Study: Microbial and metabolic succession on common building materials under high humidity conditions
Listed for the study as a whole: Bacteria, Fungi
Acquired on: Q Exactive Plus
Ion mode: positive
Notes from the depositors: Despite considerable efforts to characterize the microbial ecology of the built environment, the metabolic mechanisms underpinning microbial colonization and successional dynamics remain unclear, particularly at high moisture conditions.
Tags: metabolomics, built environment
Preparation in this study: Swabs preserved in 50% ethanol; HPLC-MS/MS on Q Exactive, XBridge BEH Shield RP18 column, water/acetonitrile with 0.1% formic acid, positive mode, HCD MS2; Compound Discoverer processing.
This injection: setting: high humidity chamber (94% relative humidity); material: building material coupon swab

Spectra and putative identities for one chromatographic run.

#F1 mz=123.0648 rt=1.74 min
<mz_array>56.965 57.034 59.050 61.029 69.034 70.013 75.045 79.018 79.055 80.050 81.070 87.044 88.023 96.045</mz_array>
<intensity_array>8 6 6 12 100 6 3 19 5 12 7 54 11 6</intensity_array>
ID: Neutral formula C4H10O4 ([M+H]+); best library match Erythritol, SMILES OCC(O)C(O)CO.
Fragment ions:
- m/z 57.034 C3H5O+ (loss of CH6O3)
- m/z 59.050 C3H7O+ (loss of CH2O2 + H2O)
- m/z 61.029 C2H5O2+ (loss of C2H6O2)
- m/z 69.034 C4H5O+ (loss of 3 H2O)
- m/z 75.045 C3H7O2+ (loss of CH4O2)
- m/z 87.044 C4H7O2+ (loss of 2 H2O)

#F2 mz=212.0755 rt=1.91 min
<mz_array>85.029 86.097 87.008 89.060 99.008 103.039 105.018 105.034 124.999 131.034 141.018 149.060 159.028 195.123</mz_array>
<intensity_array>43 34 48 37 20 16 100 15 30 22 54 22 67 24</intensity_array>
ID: Composition C6H14NO7+; not identified further. Confidence 1.00.
Fragment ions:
- m/z 85.029 C4H5O2+
- m/z 87.008 C3H3O3+
- m/z 89.060 C4H9O2+
- m/z 99.008 C4H3O3+
- m/z 103.039 C4H7O3+
- m/z 105.018 C3H5O4+
- m/z 131.034 C5H7O4+ (loss of CH7NO3)
- m/z 141.018 C6H5O4+ (loss of H9NO3)
- m/z 159.028 C6H7O5+ (loss of 2 H2O + NH3)

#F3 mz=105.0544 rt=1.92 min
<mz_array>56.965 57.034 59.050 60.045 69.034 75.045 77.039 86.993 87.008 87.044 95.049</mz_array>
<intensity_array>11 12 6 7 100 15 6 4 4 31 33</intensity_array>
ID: Ion C4H9O3+, likely [M+H]+ of C4H8O3; structure open. Confidence 0.96.
Fragment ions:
- m/z 57.034 C3H5O+ (loss of CH4O2)
- m/z 59.050 C3H7O+ (loss of CH2O2)
- m/z 69.034 C4H5O+ (loss of 2 H2O)
- m/z 75.045 C3H7O2+ (loss of CH2O)
- m/z 87.044 C4H7O2+ (loss of H2O)

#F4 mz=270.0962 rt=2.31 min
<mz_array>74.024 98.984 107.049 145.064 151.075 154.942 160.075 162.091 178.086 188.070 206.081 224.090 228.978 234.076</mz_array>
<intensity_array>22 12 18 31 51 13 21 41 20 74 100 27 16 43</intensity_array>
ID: Ion C12H16NO6+, likely [M+H]+ of C12H15NO6; structure open. Confidence 0.96.
Chance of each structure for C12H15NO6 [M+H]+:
- NC(CC(O)(Cc1ccc(O)cc1)C(=O)O)C(=O)O: 0.19
- something else: 0.81
Fragment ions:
- m/z 74.024 C2H4NO2+
- m/z 107.049 C7H7O+
- m/z 145.064 C10H9O+
- m/z 151.075 C9H11O2+
- m/z 160.075 C10H10NO+
- m/z 162.091 C10H12NO+
- m/z 178.086 C10H12NO2+ (loss of C2H4O4)
- m/z 188.070 C11H10NO2+ (loss of CH6O4)
- m/z 206.081 C11H12NO3+ (loss of CH2O2 + H2O)
- m/z 224.090 C11H14NO4+ (loss of CH2O2)
- m/z 234.076 C12H12NO4+ (loss of 2 H2O)

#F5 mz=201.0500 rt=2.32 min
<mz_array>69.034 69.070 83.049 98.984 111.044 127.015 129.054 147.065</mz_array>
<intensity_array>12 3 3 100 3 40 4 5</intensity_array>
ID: Ion C5H14O6P+, likely [M+H]+ of C5H13O6P; structure open. Confidence 0.93.
Chance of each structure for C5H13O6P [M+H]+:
- 1,3-dihydroxypropan-2-yl ethyl hydrogen phosphate, CCOP(=O)(O)OC(CO)CO: 0.28
- 2,3-dihydroxypropyl ethyl hydrogen phosphate, CCOP(=O)(O)OCC(O)CO: 0.21
- something else: 0.51
Fragment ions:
- m/z 69.034 C4H5O+
- m/z 98.984 H4O4P+
- m/z 127.015 C2H8O4P+ (loss of C3H6O2)

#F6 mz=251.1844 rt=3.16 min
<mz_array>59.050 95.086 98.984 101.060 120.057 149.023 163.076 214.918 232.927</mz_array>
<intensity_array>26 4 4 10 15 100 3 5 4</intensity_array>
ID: No confident match or formula.

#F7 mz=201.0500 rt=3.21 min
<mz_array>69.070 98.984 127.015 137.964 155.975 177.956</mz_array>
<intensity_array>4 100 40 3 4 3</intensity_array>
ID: Ion C5H14O6P+, likely [M+H]+ of C5H13O6P; structure open. Confidence 0.92.
Chance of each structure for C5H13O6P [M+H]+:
- 1,3-dihydroxypropan-2-yl ethyl hydrogen phosphate, CCOP(=O)(O)OC(CO)CO: 0.06
- 2,3-dihydroxypropyl ethyl hydrogen phosphate, CCOP(=O)(O)OCC(O)CO: 0.06
- something else: 0.88
Fragment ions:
- m/z 69.070 C5H9+
- m/z 98.984 H4O4P+
- m/z 127.015 C2H8O4P+ (loss of C3H6O2)

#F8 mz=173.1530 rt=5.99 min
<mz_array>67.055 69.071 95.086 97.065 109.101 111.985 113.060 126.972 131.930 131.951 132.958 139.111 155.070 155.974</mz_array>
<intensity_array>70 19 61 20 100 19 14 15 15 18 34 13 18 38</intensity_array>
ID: Ion C10H21O2+, likely [M+H]+ of C10H20O2; structure open. Confidence 0.94.
Chance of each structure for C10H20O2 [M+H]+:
- Terpin, CC1(O)CCC(C(C)(C)O)CC1: 0.07
- Capric acid, CCCCCCCCCC(=O)O: 0.03
- something else: 0.90
Fragment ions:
- m/z 67.055 C5H7+
- m/z 69.071 C5H9+
- m/z 95.086 C7H11+ (loss of C3H10O2)
- m/z 109.101 C8H13+ (loss of C2H8O2)
- m/z 139.111 C9H15O+ (loss of CH6O)

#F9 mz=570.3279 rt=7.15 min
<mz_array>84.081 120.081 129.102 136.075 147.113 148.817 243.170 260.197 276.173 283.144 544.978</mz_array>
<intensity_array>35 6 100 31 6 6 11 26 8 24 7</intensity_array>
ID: Ion C30H44N5O6+, likely [M+H]+ of C30H43N5O6; structure open. Likely class: Polypeptides. Confidence 1.00.
Chance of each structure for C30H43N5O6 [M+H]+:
- CC(C)CC(NC(=O)C(CCCCN)NC(=O)C(Cc1ccccc1)NC(=O)C(N)Cc1ccc(O)cc1)C(=O)O (in silico): 0.11
- CCC(C)C(NC(=O)C(CCCCN)NC(=O)C(Cc1ccccc1)NC(=O)C(N)Cc1ccc(O)cc1)C(=O)O (in silico): 0.05
- something else: 0.84
Fragment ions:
- m/z 84.081 C5H10N+
- m/z 120.081 C8H10N+
- m/z 129.102 C6H13N2O+
- m/z 136.075 C8H10NO+
- m/z 147.113 C6H15N2O2+
- m/z 243.170 C12H23N2O3+
- m/z 260.197 C12H26N3O3+
- m/z 276.173 C20H22N+
- m/z 283.144 C17H19N2O2+

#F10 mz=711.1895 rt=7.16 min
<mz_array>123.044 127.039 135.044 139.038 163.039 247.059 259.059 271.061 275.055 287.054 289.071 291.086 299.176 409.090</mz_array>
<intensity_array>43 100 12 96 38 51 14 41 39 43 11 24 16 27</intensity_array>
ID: Ion C35H35O16+, likely [M+H]+ of C35H34O16; structure open. Confidence 0.94.
Chance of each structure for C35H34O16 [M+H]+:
- Oc1cc(O)c2c(c1)OC(c1ccc(O)c(O)c1)C(OC1OCC(O)C(O)C1O)C2c1c(O)cc(O)c2c1OC(c1ccc(O)c(O)c1)C(O)C2 (in silico): 0.16
- Oc1cc(O)c2c(c1)OC(c1ccc(O)c(O)c1)C(O)C2c1c(OC2OCC(O)C(O)C2O)cc(O)c2c1OC(c1ccc(O)c(O)c1)C(O)C2: 0.06
- something else: 0.78
Fragment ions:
- m/z 123.044 C7H7O2+
- m/z 127.039 C6H7O3+
- m/z 135.044 C8H7O2+
- m/z 139.038 C7H7O3+
- m/z 163.039 C9H7O3+
- m/z 247.059 C13H11O5+
- m/z 259.059 C14H11O5+
- m/z 271.061 C15H11O5+
- m/z 275.055 C14H11O6+
- m/z 287.054 C15H11O6+
- m/z 289.071 C15H13O6+
- m/z 291.086 C15H15O6+
- m/z 409.090 C22H17O8+

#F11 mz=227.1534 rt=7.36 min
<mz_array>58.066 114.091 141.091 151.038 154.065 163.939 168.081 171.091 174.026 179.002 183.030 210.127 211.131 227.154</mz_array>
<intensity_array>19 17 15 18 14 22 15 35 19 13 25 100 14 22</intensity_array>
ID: Ion C15H19N2+, likely [M+H]+ of C15H18N2; structure open. Confidence 0.96.
Chance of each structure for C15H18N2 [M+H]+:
- CC(C)=CC1NCCc2c[nH]c3cccc1c23: 0.16
- something else: 0.84
Fragment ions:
- m/z 58.066 C3H8N+
- m/z 154.065 C11H8N+ (loss of C4H11N)
- m/z 168.081 C12H10N+ (loss of C3H9N)
- m/z 171.091 C11H11N2+ (loss of C4H8)
- m/z 210.127 C15H16N+ (loss of NH3)
- m/z 227.154 precursor

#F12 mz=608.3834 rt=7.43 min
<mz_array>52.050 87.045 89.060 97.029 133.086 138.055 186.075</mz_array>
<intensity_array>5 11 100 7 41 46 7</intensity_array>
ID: Composition C26H58NO14+; not identified further. Likely class: Organooxygen compounds. Confidence 0.99.
Fragment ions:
- m/z 87.045 C4H7O2+
- m/z 89.060 C4H9O2+
- m/z 97.029 C5H5O2+
- m/z 133.086 C6H13O3+
- m/z 186.075 C8H12NO4+

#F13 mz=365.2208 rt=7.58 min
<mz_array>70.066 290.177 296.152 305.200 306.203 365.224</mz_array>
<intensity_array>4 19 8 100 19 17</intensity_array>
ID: Composition C23H29N2O2+; not identified further. Confidence 0.99.
Fragment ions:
- m/z 290.177 C20H22N2+•
- m/z 305.200 C21H25N2+ (loss of C2H4O2)
- m/z 365.224 precursor

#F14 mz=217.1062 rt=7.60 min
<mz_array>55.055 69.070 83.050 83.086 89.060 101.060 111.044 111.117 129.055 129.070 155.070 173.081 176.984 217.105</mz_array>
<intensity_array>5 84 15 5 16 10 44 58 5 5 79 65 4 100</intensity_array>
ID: Formula only (level 4): C9H14N4O, [M+Na]+.
Fragment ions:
- m/z 55.055 C4H7+
- m/z 69.070 C5H9+
- m/z 83.050 C5H7O+
- m/z 83.086 C6H11+
- m/z 173.081 C7H10N4Na+ (loss of C2H4O)
- m/z 217.105 precursor

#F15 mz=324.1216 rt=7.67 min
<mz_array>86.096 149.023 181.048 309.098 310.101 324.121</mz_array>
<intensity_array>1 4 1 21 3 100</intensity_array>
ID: Composition C19H18NO4+; not identified further. Confidence 1.00.
Fragment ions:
- m/z 149.023 C8H5O3+
- m/z 181.048 C9H9O4+
- m/z 309.098 C18H15NO4+•
- m/z 324.121 precursor

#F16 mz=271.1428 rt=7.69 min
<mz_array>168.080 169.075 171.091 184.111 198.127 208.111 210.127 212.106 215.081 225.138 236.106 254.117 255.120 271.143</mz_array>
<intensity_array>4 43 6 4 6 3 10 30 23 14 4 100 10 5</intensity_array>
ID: Ion C16H19N2O2+, likely [M+H]+ of C16H18N2O2; structure open. Confidence 0.88.
Chance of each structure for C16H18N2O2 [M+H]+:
- clavicipitic acid, CC(C)=CC1NC(C(=O)O)Cc2c[nH]c3cccc1c23: 0.24
- CC1=CCc2cccc3[nH]cc(c23)CC(C(=O)O)NC1: 0.05
- CC(C)=CCc1cccc2c(CC(=N)C(=O)O)c[nH]c12 (in silico): 0.05
- C=C(C)C=Cc1cccc2[nH]cc(CC(N)C(=O)O)c12: 0.04
- something else: 0.62
Fragment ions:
- m/z 168.080 C12H10N+
- m/z 169.075 C11H9N2+
- m/z 171.091 C11H11N2+
- m/z 184.111 C13H14N+ (loss of C3H5NO2)
- m/z 198.127 C14H16N+ (loss of C2H3NO2)
- m/z 210.127 C15H16N+ (loss of CH3NO2)
- m/z 212.106 C14H14NO+ (loss of C2H5NO)
- m/z 215.081 C12H11N2O2+ (loss of C4H8)
- m/z 225.138 C15H17N2+ (loss of CH2O2)
- m/z 254.117 C16H16NO2+ (loss of NH3)
- m/z 271.143 precursor

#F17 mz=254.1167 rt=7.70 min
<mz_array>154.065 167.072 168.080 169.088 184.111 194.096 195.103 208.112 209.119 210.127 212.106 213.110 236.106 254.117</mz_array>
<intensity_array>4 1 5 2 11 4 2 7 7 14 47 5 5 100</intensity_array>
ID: Composition C16H16NO2+; not identified further. Confidence 0.99.
Fragment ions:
- m/z 154.065 C11H8N+
- m/z 168.080 C12H10N+ (loss of C4H6O2)
- m/z 184.111 C13H14N+ (loss of C3H2O2)
- m/z 194.096 C14H12N+ (loss of C2H4O2)
- m/z 208.112 C15H14N+ (loss of CH2O2)
- m/z 209.119 C15H15N+•
- m/z 210.127 C15H16N+ (loss of CO2)
- m/z 212.106 C14H14NO+ (loss of C2H2O)
- m/z 236.106 C16H14NO+ (loss of H2O)
- m/z 254.117 precursor

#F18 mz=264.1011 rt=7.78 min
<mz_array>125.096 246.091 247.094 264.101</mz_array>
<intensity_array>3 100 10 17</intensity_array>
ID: Composition C17H14NO2+; not identified further. Confidence 0.99.
Fragment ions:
- m/z 246.091 C17H12NO+ (loss of H2O)
- m/z 264.101 precursor

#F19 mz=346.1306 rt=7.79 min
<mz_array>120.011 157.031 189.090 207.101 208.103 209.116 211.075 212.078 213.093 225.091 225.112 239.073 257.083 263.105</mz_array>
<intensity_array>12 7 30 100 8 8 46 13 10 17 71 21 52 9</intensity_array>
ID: Ion C15H24NO6S+, likely [M+H]+ of C15H23NO6S; structure open. Confidence 0.96.
Fragment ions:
- m/z 120.011 C3H6NO2S+
- m/z 157.031 C7H9O2S+
- m/z 189.090 C12H13O2+
- m/z 207.101 C12H15O3+
- m/z 209.116 C12H17O3+
- m/z 211.075 C14H11O2+
- m/z 225.112 C12H17O4+
- m/z 239.073 C12H15O3S+
- m/z 257.083 C12H17O4S+ (loss of C3H7NO2)

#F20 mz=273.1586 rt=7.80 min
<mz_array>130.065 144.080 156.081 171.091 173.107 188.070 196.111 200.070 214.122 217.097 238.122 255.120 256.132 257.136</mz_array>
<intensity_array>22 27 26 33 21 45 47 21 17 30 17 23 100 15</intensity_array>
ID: Ion C16H21N2O2+, likely [M+H]+ of C16H20N2O2; structure open. Confidence 0.96.
Chance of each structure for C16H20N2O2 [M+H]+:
- CC(C)=CCc1cccc2[nH]cc(CC(N)C(=O)O)c12: 0.35
- 7-(3-methylbut-2-enyl)-tryptophan, CC(C)=CCc1cccc2c(CC(N)C(=O)O)c[nH]c12: 0.11
- CC(C)=CCc1[nH]c2ccccc2c1CC(N)C(=O)O: 0.04
- something else: 0.50
Fragment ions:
- m/z 130.065 C9H8N+
- m/z 144.080 C10H10N+
- m/z 156.081 C11H10N+
- m/z 171.091 C11H11N2+
- m/z 173.107 C11H13N2+
- m/z 188.070 C11H10NO2+ (loss of C5H11N)
- m/z 196.111 C14H14N+ (loss of C2H7NO2)
- m/z 200.070 C12H10NO2+ (loss of C4H11N)
- m/z 214.122 C14H16NO+ (loss of C2H5NO)
- m/z 217.097 C12H13N2O2+ (loss of C4H8)
- m/z 238.122 C16H16NO+ (loss of H2O + NH3)
- m/z 256.132 C16H18NO2+ (loss of NH3)

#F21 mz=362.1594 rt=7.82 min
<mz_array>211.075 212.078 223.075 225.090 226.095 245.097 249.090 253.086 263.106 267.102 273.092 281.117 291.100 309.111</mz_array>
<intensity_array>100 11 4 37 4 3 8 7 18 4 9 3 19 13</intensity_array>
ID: Ion C19H24NO6+, likely [M+NH4]+ of C19H20O6; structure open. Confidence 0.95.
Chance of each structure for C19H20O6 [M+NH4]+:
- carpinontriol B, O=C1CCc2ccc(O)c(c2)-c2cc(ccc2O)CC(O)C(O)C1O: 0.18
- Carpinontriol A, O=C1CC(O)C(O)Cc2ccc(O)c(c2)-c2cc(ccc2O)CC1O: 0.08
- O=C1CC(O)Cc2ccc(O)c(c2)-c2cc(ccc2O)CC(O)C1O: 0.08
- something else: 0.66
Fragment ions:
- m/z 211.075 C14H11O2+
- m/z 225.090 C15H13O2+
- m/z 249.090 C17H13O2+
- m/z 253.086 C16H13O3+
- m/z 263.106 C18H15O2+ (loss of CH9NO4)
- m/z 273.092 C19H13O2+ (loss of H11NO4)
- m/z 291.100 C19H15O3+ (loss of H9NO3)
- m/z 309.111 C19H17O4+ (loss of 2 H2O + NH3)

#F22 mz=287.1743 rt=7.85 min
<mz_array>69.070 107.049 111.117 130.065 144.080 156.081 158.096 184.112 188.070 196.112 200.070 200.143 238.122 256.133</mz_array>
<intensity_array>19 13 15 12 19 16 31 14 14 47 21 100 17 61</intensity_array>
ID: Ion C17H23N2O2+, likely [M+H]+ of C17H22N2O2; structure open. Confidence 0.99.
Chance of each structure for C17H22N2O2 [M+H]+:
- CNC(Cc1c[nH]c2cccc(CC=C(C)C)c12)C(=O)O: 0.27
- CC(C)=CCC12CC(C(=O)O)N(C)C1Nc1ccccc12 (in silico): 0.05
- something else: 0.68
Fragment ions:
- m/z 69.070 C5H9+
- m/z 107.049 C7H7O+
- m/z 111.117 C8H15+
- m/z 130.065 C9H8N+
- m/z 144.080 C10H10N+
- m/z 156.081 C11H10N+
- m/z 158.096 C11H12N+
- m/z 184.112 C13H14N+
- m/z 188.070 C11H10NO2+ (loss of C6H13N)
- m/z 196.112 C14H14N+ (loss of C3H9NO2)
- m/z 200.070 C12H10NO2+ (loss of C5H13N)
- m/z 200.143 C14H18N+ (loss of C3H5NO2)
- m/z 238.122 C16H16NO+ (loss of CH7NO)
- m/z 256.133 C16H18NO2+ (loss of CH5N)

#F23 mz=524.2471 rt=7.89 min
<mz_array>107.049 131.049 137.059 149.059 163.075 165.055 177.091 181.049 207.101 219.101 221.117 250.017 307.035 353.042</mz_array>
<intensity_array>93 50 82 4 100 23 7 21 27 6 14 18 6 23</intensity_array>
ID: Ion C26H38NO10+, likely [M+NH4]+ of C26H34O10; structure open. Confidence 0.96.
Fragment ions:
- m/z 107.049 C7H7O+
- m/z 131.049 C9H7O+
- m/z 137.059 C8H9O2+
- m/z 149.059 C9H9O2+
- m/z 163.075 C10H11O2+
- m/z 165.055 C9H9O3+
- m/z 177.091 C11H13O2+
- m/z 181.049 C9H9O4+
- m/z 207.101 C12H15O3+
- m/z 219.101 C13H15O3+
- m/z 221.117 C13H17O3+

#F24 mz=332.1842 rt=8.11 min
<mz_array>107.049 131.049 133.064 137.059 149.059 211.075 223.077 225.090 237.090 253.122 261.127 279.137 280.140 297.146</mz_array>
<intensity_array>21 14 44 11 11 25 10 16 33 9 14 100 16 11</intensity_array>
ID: Ion C19H26NO4+, likely [M+NH4]+ of C19H22O4; structure open. Confidence 0.98.
Fragment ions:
- m/z 107.049 C7H7O+
- m/z 131.049 C9H7O+
- m/z 133.064 C9H9O+
- m/z 137.059 C8H9O2+
- m/z 149.059 C9H9O2+
- m/z 237.090 C16H13O2+ (loss of C3H13NO2)
- m/z 253.122 C17H17O2+ (loss of C2H9NO2)
- m/z 261.127 C19H17O+ (loss of H9NO3)
- m/z 279.137 C19H19O2+ (loss of 2 H2O + NH3)

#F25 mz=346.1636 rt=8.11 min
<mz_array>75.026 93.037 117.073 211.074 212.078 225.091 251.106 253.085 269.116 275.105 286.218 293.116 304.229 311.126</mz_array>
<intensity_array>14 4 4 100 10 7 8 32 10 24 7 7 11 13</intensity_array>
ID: Ion C19H24NO5+, likely [M+NH4]+ of C19H20O5; structure open. Likely class: Diarylheptanoids. Confidence 1.00.
Chance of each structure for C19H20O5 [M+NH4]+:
- O=C1CCc2ccc(O)c(c2)-c2cc(ccc2O)CC(O)C(O)C1: 0.19
- Casuarinondiol, O=C1CCC(O)Cc2ccc(O)c(c2)-c2cc(ccc2O)CC1O: 0.08
- something else: 0.73
Fragment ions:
- m/z 211.074 C14H11O2+
- m/z 225.091 C15H13O2+
- m/z 251.106 C17H15O2+ (loss of C2H9NO3)
- m/z 253.085 C16H13O3+ (loss of C3H11NO2)
- m/z 269.116 C17H17O3+ (loss of C2H7NO2)
- m/z 275.105 C19H15O2+ (loss of H9NO3)
- m/z 293.116 C19H17O3+ (loss of 2 H2O + NH3)
- m/z 311.126 C19H19O4+ (loss of H2O + NH3)

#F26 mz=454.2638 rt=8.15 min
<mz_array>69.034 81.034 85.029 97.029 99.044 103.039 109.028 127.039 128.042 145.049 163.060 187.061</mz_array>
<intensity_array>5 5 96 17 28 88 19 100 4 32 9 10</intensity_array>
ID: Ion C20H40NO10+, likely [M+NH4]+ of C20H36O10; structure open. Confidence 0.99.
Chance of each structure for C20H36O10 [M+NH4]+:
- CCCCCC(CC)OC1OC(COC(=O)CC(C)(O)CC(=O)O)C(O)C(O)C1O: 0.16
- CCCCCCCCOC1OC(COC(=O)CC(C)(O)CC(=O)O)C(O)C(O)C1O (in silico): 0.03
- something else: 0.81
Fragment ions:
- m/z 69.034 C4H5O+
- m/z 81.034 C5H5O+
- m/z 85.029 C4H5O2+
- m/z 97.029 C5H5O2+
- m/z 99.044 C5H7O2+
- m/z 103.039 C4H7O3+
- m/z 109.028 C6H5O2+
- m/z 127.039 C6H7O3+
- m/z 145.049 C6H9O4+
- m/z 163.060 C6H11O5+
- m/z 187.061 C8H11O5+

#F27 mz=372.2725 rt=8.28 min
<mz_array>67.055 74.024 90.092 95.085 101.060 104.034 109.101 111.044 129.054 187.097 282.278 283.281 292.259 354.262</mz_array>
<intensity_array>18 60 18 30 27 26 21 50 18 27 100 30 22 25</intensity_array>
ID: Ion C20H38NO5+, likely [M+H]+ of C20H37NO5; structure open. Confidence 0.82.
Fragment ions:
- m/z 67.055 C5H7+
- m/z 74.024 C2H4NO2+
- m/z 90.092 C4H12NO+
- m/z 95.085 C7H11+
- m/z 101.060 C5H9O2+
- m/z 104.034 C3H6NO3+
- m/z 109.101 C8H13+
- m/z 111.044 C6H7O2+
- m/z 129.054 C6H9O3+
- m/z 187.097 C9H15O4+
- m/z 282.278 C18H36NO+ (loss of C2H2O4)
- m/z 354.262 C20H36NO4+ (loss of H2O)

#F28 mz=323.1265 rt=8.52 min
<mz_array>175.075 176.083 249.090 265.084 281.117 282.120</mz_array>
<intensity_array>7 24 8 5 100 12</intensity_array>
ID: Composition C20H19O4+; not identified further. Confidence 1.00.
Chance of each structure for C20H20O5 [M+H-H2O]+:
- COc1cc2cc(c1OC)Oc1ccc(cc1)CCC(=O)OCC=C2 (in silico): 0.05
- COc1cc2cc(c1O)Oc1ccc(cc1)CCC(O)=CC(=O)CC2: 0.04
- COc1c(O)cc2cc1Oc1ccc(cc1)CCC(=O)CC(O)C=C2 (in silico): 0.03
- something else: 0.88
Fragment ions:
- m/z 175.075 C11H11O2+
- m/z 176.083 C11H12O2+•
- m/z 249.090 C17H13O2+ (loss of C3H6O2)
- m/z 265.084 C17H13O3+ (loss of C3H6O)
- m/z 281.117 C18H17O3+ (loss of C2H2O)

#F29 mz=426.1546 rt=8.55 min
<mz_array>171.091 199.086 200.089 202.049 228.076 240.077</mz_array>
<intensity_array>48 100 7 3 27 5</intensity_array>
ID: Composition C24H20N5O3+; not identified further. Likely class: Diazanaphthalenes. Confidence 1.00.
Fragment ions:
- m/z 171.091 C11H11N2+
- m/z 199.086 C12H11N2O+
- m/z 228.076 C12H10N3O2+
- m/z 240.077 C13H10N3O2+

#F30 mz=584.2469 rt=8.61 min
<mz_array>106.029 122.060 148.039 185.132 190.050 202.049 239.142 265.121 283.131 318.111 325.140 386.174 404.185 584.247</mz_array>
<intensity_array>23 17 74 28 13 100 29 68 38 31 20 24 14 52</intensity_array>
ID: Neutral formula C31H37NO10 ([M+H]+); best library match Pyripyropene A, SMILES CC(=O)OCC1(C)C(OC(C)=O)CCC2(C)C1CC(OC(C)=O)C1(C)Oc3cc(-c4cccnc4)oc(=O)c3C(O)C21.
Fragment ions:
- m/z 106.029 C6H4NO+
- m/z 122.060 C7H8NO+
- m/z 148.039 C8H6NO2+
- m/z 185.132 C14H17+
- m/z 190.050 C10H8NO3+
- m/z 202.049 C11H8NO3+
- m/z 239.142 C17H19O+
- m/z 265.121 C18H17O2+
- m/z 283.131 C18H19O3+
- m/z 318.111 C20H16NO3+
- m/z 386.174 C25H24NO3+
- m/z 404.185 C25H26NO4+
- m/z 584.247 precursor

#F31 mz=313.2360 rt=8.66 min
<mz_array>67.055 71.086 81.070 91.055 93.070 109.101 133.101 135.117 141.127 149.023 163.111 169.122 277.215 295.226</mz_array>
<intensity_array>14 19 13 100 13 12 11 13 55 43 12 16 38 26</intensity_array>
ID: Composition C18H33O4+; not identified further. Confidence 1.00.
Fragment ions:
- m/z 67.055 C5H7+
- m/z 71.086 C5H11+
- m/z 81.070 C6H9+
- m/z 91.055 C7H7+
- m/z 93.070 C7H9+
- m/z 109.101 C8H13+
- m/z 133.101 C10H13+
- m/z 135.117 C10H15+
- m/z 141.127 C9H17O+
- m/z 163.111 C11H15O+
- m/z 169.122 C10H17O2+
- m/z 277.215 C18H29O2+ (loss of 2 H2O)
- m/z 295.226 C18H31O3+ (loss of H2O)

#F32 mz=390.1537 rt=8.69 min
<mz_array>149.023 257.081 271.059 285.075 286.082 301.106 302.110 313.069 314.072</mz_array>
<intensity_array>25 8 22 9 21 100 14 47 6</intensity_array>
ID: Composition C20H24NO7+; not identified further. Confidence 0.97.
Fragment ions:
- m/z 149.023 C8H5O3+
- m/z 257.081 C15H13O4+
- m/z 271.059 C15H11O5+
- m/z 285.075 C16H13O5+
- m/z 286.082 C16H14O5+•
- m/z 301.106 C17H17O5+ (loss of C3H7NO2)
- m/z 313.069 C17H13O6+ (loss of C3H11NO)

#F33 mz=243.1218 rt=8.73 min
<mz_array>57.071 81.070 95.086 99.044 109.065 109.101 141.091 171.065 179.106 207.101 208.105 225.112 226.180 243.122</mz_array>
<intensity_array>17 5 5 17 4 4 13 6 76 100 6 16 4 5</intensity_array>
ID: Ion C12H19O5+, likely [M+H]+ of C12H18O5; structure open. Confidence 0.87.
Fragment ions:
- m/z 57.071 C4H9+
- m/z 81.070 C6H9+
- m/z 95.086 C7H11+
- m/z 99.044 C5H7O2+
- m/z 109.065 C7H9O+
- m/z 109.101 C8H13+
- m/z 141.091 C8H13O2+
- m/z 171.065 C8H11O4+ (loss of C4H8O)
- m/z 179.106 C11H15O2+ (loss of CH2O2 + H2O)
- m/z 207.101 C12H15O3+ (loss of 2 H2O)
- m/z 225.112 C12H17O4+ (loss of H2O)
- m/z 243.122 precursor
